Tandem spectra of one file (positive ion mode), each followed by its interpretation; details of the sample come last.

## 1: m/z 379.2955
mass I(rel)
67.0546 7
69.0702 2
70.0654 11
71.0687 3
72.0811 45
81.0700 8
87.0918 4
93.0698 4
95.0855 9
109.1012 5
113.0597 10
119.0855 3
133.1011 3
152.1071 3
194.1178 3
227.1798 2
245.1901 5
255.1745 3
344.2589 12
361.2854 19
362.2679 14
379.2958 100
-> Likely formula C22H38N2O3 ([M+H]+, ion C22H39N2O3+). Estimated probability 0.84. It comes off at 4.5 min.
Peak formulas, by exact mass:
  67.0546: C5H7+
  69.0702: C5H9+
  70.0654: C4H8N+
  72.0811: C4H10N+
  81.0700: C6H9+
  87.0918: C4H11N2+
  93.0698: C7H9+
  95.0855: C7H11+
  109.1012: C8H13+
  113.0597: C6H9O2+
  119.0855: C9H11+
  133.1011: C10H13+
  152.1071: C9H14NO+
  194.1178: C11H16NO2+
  245.1901: C17H25O+
  344.2589: C22H34NO2+
  361.2854: C22H37N2O2+
  362.2679: C22H36NO3+
  379.2958: C22H39N2O3+ (precursor)

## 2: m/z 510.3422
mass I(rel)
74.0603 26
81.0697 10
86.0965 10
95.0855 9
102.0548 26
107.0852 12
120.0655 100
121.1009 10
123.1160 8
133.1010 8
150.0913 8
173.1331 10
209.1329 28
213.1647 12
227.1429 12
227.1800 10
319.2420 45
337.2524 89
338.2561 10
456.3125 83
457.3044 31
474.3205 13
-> Formula C28H47NO7, ion [M+H]+. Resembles Thr-CA (C12CCC(C(C)CCC(=O)NC(C(=O)O)C(C)O)C1(C)C(O)CC1C2C(O)CC2CC(O)CCC21C) but not peak for peak; possibly an isomer. Could also be Thr-bMCA (CC(O)C(NC(=O)CCC(C)C1CCC2C3C(O)C(O)C4CC(O)CCC4(C)C3CCC12C)C(=O)O). It comes off at 4.5 min.
Peak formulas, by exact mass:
  81.0697: C6H9+
  95.0855: C7H11+
  102.0548: C4H8NO2+
  107.0852: C8H11+
  120.0655: C4H10NO3+
  121.1009: C9H13+
  133.1010: C10H13+
  173.1331: C13H17+
  209.1329: C16H17+
  213.1647: C16H21+
  227.1429: C16H19O+
  227.1800: C17H23+
  456.3125: C28H42NO4+
  474.3205: C28H44NO5+

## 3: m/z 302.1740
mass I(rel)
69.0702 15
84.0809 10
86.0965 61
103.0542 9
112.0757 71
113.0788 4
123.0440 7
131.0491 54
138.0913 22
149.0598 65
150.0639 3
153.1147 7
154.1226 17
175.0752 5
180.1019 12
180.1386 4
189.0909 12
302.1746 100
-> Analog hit: Piperanine | O=C(C=CCCc1ccc2c(c1)OCO2)N1CCCCC1 | [M+H]+ | delta +14.0157 | +CH2. Formula C18H23NO3, [M+H]+. The formula is firmer than the structure. It comes off at 4.5 min.
Peak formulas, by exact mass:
  69.0702: C5H9+
  84.0809: C5H10N+
  86.0965: C5H12N+
  112.0757: C6H10NO+
  131.0491: C9H7O+
  138.0913: C8H12NO+
  149.0598: C9H9O2+
  154.1226: C9H16NO+
  175.0752: C11H11O2+
  180.1386: C11H18NO+
  189.0909: C12H13O2+
  302.1746: C18H24NO3+ (precursor)

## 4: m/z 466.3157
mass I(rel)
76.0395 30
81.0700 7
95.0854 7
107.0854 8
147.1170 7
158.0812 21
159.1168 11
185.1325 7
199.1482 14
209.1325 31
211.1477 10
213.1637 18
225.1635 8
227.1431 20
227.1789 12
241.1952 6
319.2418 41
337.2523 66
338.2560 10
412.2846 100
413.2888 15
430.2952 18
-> C26H43NO6, seen as [M+H]+. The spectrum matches glycocholic acid, CC(CCC(=O)NCC(=O)O)C1CCC2C3C(O)CC4CC(O)CCC4(C)C3CC(O)C12C (MSI level 2). It comes off at 4.5 min.
Peak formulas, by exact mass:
  76.0395: C2H6NO2+
  81.0700: C6H9+
  95.0854: C7H11+
  107.0854: C8H11+
  147.1170: C11H15+
  158.0812: C7H12NO3+ (piece *C(C)CCC(=O)NCC(=O)O)
  159.1168: C12H15+
  185.1325: C14H17+
  199.1482: C15H19+
  209.1325: C16H17+
  211.1477: C16H19+
  213.1637: C16H21+
  225.1635: C17H21+
  227.1431: C16H19O+
  227.1789: C17H23+
  241.1952: C18H25+
  319.2418: C24H31+
  337.2523: C24H33O+
  412.2846: C26H38NO3+
  430.2952: C26H40NO4+

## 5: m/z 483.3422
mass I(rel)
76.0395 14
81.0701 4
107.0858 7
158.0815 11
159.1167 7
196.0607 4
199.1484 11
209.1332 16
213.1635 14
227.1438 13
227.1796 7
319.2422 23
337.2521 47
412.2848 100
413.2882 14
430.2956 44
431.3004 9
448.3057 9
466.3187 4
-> C26H43NO6, [M+NH4]+: glycocholic acid or an isomer (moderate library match). CC(CCC(=O)NCC(=O)O)C1CCC2C3C(O)CC4CC(O)CCC4(C)C3CC(O)C12C. Belongs to Lipids and lipid-like molecules > Steroids and steroid derivatives. It comes off at 4.5 min.
Peak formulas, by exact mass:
  76.0395: C2H6NO2+
  81.0701: C6H9+
  107.0858: C8H11+
  158.0815: C7H12NO3+
  159.1167: C12H15+
  199.1484: C15H19+
  209.1332: C16H17+
  213.1635: C16H21+
  227.1438: C16H19O+
  227.1796: C17H23+
  319.2422: C24H31+
  337.2521: C24H33O+
  412.2848: C26H38NO3+
  430.2956: C26H40NO4+

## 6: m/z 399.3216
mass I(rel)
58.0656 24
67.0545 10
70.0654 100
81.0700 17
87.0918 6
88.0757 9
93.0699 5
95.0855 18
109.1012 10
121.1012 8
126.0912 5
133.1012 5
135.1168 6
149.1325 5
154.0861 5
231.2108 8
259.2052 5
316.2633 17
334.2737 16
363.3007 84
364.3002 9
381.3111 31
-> Likely formula C22H42N2O4 ([M+H]+, ion C22H43N2O4+). Estimated probability 0.92. It comes off at 4.5 min.
Peak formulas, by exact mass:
  58.0656: C3H8N+
  67.0545: C5H7+
  70.0654: C4H8N+
  81.0700: C6H9+
  87.0918: C4H11N2+
  88.0757: C4H10NO+
  93.0699: C7H9+
  95.0855: C7H11+
  109.1012: C8H13+
  121.1012: C9H13+
  126.0912: C7H12NO+
  133.1012: C10H13+
  135.1168: C10H15+
  149.1325: C11H17+
  154.0861: C8H12NO2+
  316.2633: C21H34NO+
  334.2737: C21H36NO2+
  363.3007: C22H39N2O2+
  381.3111: C22H41N2O3+

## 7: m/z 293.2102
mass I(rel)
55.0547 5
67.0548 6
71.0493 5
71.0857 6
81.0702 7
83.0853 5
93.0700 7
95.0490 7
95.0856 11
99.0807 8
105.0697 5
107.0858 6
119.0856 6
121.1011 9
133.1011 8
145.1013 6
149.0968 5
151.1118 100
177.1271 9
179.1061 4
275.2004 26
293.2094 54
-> Not annotated. It comes off at 4.5 min.

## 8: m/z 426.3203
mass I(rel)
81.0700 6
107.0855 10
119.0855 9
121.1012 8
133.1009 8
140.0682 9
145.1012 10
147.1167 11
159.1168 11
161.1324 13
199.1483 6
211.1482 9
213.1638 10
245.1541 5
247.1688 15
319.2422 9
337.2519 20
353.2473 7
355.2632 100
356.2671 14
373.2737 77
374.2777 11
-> [M+NH4]+ of C24H40O5. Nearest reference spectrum cholic acid, CC(CCC(=O)O)C1CCC2C3C(O)CC4CC(O)CCC4(C)C3CC(O)C12C; the fit is partial, so an isomer is as likely. Compound class: Steroids and steroid derivatives. It comes off at 4.5 min.
Peak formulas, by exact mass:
  81.0700: C6H9+
  107.0855: C8H11+
  119.0855: C9H11+
  121.1012: C9H13+
  133.1009: C10H13+
  145.1012: C11H13+
  147.1167: C11H15+
  159.1168: C12H15+
  161.1324: C12H17+
  199.1483: C15H19+
  211.1482: C16H19+
  213.1638: C16H21+
  337.2519: C24H33O+
  355.2632: C24H35O2+
  373.2737: C24H37O3+

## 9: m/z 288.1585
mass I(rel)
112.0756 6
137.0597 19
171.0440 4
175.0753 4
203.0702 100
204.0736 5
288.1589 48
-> The ion is C17H22NO3+. Class: Phenols. Estimated probability 1.00. It comes off at 4.5 min.
Peak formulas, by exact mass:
  112.0756: C6H10NO+
  137.0597: C8H9O2+
  171.0440: C11H7O2+
  175.0753: C11H11O2+
  203.0702: C12H11O3+
  288.1589: C17H22NO3+ (precursor)

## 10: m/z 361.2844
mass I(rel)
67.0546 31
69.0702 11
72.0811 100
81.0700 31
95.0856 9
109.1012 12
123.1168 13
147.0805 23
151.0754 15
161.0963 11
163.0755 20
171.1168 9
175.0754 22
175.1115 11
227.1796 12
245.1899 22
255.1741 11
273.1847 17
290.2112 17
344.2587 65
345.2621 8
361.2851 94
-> The ion is C22H37N2O2+. Estimated probability 0.99. It comes off at 4.6 min.
Peak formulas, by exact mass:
  67.0546: C5H7+
  69.0702: C5H9+
  72.0811: C4H10N+
  81.0700: C6H9+
  95.0856: C7H11+
  109.1012: C8H13+
  123.1168: C9H15+
  147.0805: C10H11O+
  151.0754: C9H11O2+
  161.0963: C11H13O+
  163.0755: C10H11O2+
  171.1168: C13H15+
  175.0754: C11H11O2+
  175.1115: C12H15O+
  227.1796: C17H23+
  245.1899: C17H25O+
  273.1847: C18H25O2+
  290.2112: C18H28NO2+
  344.2587: C22H34NO2+
  361.2851: C22H37N2O2+ (precursor)

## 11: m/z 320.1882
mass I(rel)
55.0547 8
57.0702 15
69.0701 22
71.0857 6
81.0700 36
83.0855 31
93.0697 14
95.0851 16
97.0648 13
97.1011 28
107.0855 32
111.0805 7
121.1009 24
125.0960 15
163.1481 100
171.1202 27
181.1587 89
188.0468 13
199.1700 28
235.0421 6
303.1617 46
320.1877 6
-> The ion is C15H30NO4S+. Class: Carboxylic acids and derivatives. Estimated probability 1.00. It comes off at 4.6 min.
Peak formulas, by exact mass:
  55.0547: C4H7+
  57.0702: C4H9+
  69.0701: C5H9+
  71.0857: C5H11+
  81.0700: C6H9+
  83.0855: C6H11+
  93.0697: C7H9+
  95.0851: C7H11+
  97.0648: C6H9O+
  97.1011: C7H13+
  107.0855: C8H11+
  111.0805: C7H11O+
  121.1009: C9H13+
  125.0960: C8H13O+
  163.1481: C12H19+
  171.1202: C10H19S+
  181.1587: C12H21O+
  199.1700: C12H23O2+
  303.1617: C15H27O4S+
  320.1877: C15H30NO4S+ (precursor)

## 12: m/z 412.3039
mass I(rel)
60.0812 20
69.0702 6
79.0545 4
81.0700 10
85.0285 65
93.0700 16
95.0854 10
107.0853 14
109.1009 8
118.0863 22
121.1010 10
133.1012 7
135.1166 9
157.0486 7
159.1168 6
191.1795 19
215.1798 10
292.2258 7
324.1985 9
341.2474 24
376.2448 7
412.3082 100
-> acylcarnitine; CAR 16:2;O; C23H41NO5; [M+H]+. It comes off at 4.6 min.
Peak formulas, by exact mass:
  60.0812: C3H10N+
  69.0702: C5H9+
  79.0545: C6H7+
  81.0700: C6H9+
  85.0285: C4H5O2+
  93.0700: C7H9+
  95.0854: C7H11+
  107.0853: C8H11+
  109.1009: C8H13+
  118.0863: C5H12NO2+
  121.1010: C9H13+
  133.1012: C10H13+
  135.1166: C10H15+
  159.1168: C12H15+
  191.1795: C14H23+
  215.1798: C16H23+
  341.2474: C23H33O2+
  412.3082: C23H42NO5+ (precursor)

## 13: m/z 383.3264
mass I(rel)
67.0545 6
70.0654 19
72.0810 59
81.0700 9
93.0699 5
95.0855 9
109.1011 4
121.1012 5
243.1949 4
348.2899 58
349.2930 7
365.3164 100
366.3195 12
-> Likely formula C22H42N2O3 ([M+H]+, ion C22H43N2O3+). Estimated probability 0.98. It comes off at 4.6 min.
Peak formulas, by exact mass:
  67.0545: C5H7+
  70.0654: C4H8N+
  72.0810: C4H10N+
  81.0700: C6H9+
  93.0699: C7H9+
  95.0855: C7H11+
  109.1011: C8H13+
  121.1012: C9H13+
  243.1949: C14H27O3+
  348.2899: C22H38NO2+
  365.3164: C22H41N2O2+

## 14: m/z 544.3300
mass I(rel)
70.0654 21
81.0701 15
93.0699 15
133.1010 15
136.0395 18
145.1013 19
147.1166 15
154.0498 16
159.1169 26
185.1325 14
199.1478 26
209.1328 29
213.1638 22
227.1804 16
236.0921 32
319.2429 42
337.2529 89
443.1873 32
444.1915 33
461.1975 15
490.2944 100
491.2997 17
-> Formula only (level 4): C28H49NO7S, [M+H]+. It comes off at 4.6 min.
Peak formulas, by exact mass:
  70.0654: C4H8N+
  81.0701: C6H9+
  93.0699: C7H9+
  133.1010: C10H13+
  136.0395: C7H6NO2+
  145.1013: C11H13+
  147.1166: C11H15+
  154.0498: C7H8NO3+
  159.1169: C12H15+
  185.1325: C14H17+
  199.1478: C15H19+
  209.1328: C16H17+
  213.1638: C16H21+
  227.1804: C17H23+
  236.0921: C12H14NO4+

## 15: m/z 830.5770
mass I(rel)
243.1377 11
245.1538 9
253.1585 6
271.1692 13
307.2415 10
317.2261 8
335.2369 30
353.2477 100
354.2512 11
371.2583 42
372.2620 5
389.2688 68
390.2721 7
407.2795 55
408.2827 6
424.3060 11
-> The ion is C48H80NO10+. Another ion of the same compound would help confirm this. Estimated probability 0.92. It comes off at 4.6 min.
Peak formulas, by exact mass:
  243.1377: C16H19O2+
  245.1538: C16H21O2+
  253.1585: C18H21O+
  271.1692: C18H23O2+
  307.2415: C23H31+
  317.2261: C24H29+
  335.2369: C24H31O+
  353.2477: C24H33O2+
  371.2583: C24H35O3+
  389.2688: C24H37O4+
  407.2795: C24H39O5+
  424.3060: C24H42NO5+

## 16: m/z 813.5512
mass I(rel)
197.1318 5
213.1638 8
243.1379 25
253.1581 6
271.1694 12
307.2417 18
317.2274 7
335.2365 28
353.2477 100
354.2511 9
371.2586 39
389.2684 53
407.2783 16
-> The ion is C48H77O10+. Class: Steroids and steroid derivatives. Estimated probability 1.00. It comes off at 4.6 min.
Peak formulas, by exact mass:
  197.1318: C15H17+
  213.1638: C16H21+
  243.1379: C16H19O2+
  253.1581: C18H21O+
  271.1694: C18H23O2+
  307.2417: C23H31+
  317.2274: C24H29+
  335.2365: C24H31O+
  353.2477: C24H33O2+
  371.2586: C24H35O3+
  389.2684: C24H37O4+
  407.2783: C24H39O5+

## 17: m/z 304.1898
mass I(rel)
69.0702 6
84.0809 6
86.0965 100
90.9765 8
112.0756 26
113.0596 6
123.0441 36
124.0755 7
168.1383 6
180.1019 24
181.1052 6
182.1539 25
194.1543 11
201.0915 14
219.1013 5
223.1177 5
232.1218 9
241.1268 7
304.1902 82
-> The ion is C18H26NO3+. Estimated probability 1.00. It comes off at 4.6 min.
Peak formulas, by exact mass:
  69.0702: C5H9+
  84.0809: C5H10N+
  86.0965: C5H12N+
  112.0756: C6H10NO+
  113.0596: C6H9O2+
  123.0441: C7H7O2+
  124.0755: C7H10NO+
  168.1383: C10H18NO+
  180.1019: C10H14NO2+
  182.1539: C11H20NO+
  194.1543: C12H20NO+
  201.0915: C13H13O2+
  219.1013: C13H15O3+
  304.1902: C18H26NO3+ (precursor)

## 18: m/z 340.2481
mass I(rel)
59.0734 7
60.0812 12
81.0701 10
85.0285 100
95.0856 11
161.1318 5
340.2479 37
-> Level 3: CAR 12:2 | C19H33NO4 | [M+H]+. It comes off at 4.6 min.
Peak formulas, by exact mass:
  60.0812: C3H10N+
  81.0701: C6H9+
  85.0285: C4H5O2+
  95.0856: C7H11+
  161.1318: C12H17+
  340.2479: C19H34NO4+ (precursor)

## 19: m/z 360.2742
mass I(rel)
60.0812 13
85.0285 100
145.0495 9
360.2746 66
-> Level 3: CAR 12:0;O | C19H37NO5 | [M+H]+. Only the carbons, unsaturation and extra oxygens of the chain are known. It comes off at 4.6 min.
Peak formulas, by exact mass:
  60.0812: C3H10N+
  85.0285: C4H5O2+
  145.0495: C6H9O4+
  360.2746: C19H38NO5+ (precursor)

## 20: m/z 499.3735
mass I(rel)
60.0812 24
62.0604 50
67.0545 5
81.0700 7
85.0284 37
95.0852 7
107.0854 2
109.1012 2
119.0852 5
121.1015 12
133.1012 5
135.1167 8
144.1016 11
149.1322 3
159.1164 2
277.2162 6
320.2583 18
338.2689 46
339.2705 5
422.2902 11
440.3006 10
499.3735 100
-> Likely formula C27H50N2O6 ([M+H]+, ion C27H51N2O6+). Class: Fatty Acyls. Estimated probability 0.91. It comes off at 4.7 min.
Peak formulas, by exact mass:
  60.0812: C3H10N+
  62.0604: C2H8NO+
  67.0545: C5H7+
  81.0700: C6H9+
  85.0284: C4H5O2+
  95.0852: C7H11+
  107.0854: C8H11+
  109.1012: C8H13+
  119.0852: C9H11+
  121.1015: C9H13+
  133.1012: C10H13+
  135.1167: C10H15+
  144.1016: C7H14NO2+
  149.1322: C11H17+
  159.1164: C12H15+
  277.2162: C18H29O2+
  320.2583: C20H34NO2+
  338.2689: C20H36NO3+
  422.2902: C24H40NO5+
  440.3006: C24H42NO6+
  499.3735: C27H51N2O6+ (precursor)

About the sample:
Species: Homo sapiens
Acquired on: Q Exactive
Preparation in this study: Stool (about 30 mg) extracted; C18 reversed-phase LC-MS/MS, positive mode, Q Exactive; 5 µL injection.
Material: feces
Method: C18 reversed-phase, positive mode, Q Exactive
Clinical group: inflammatory bowel disease
Study: SEED - Hyperbaric
MassIVE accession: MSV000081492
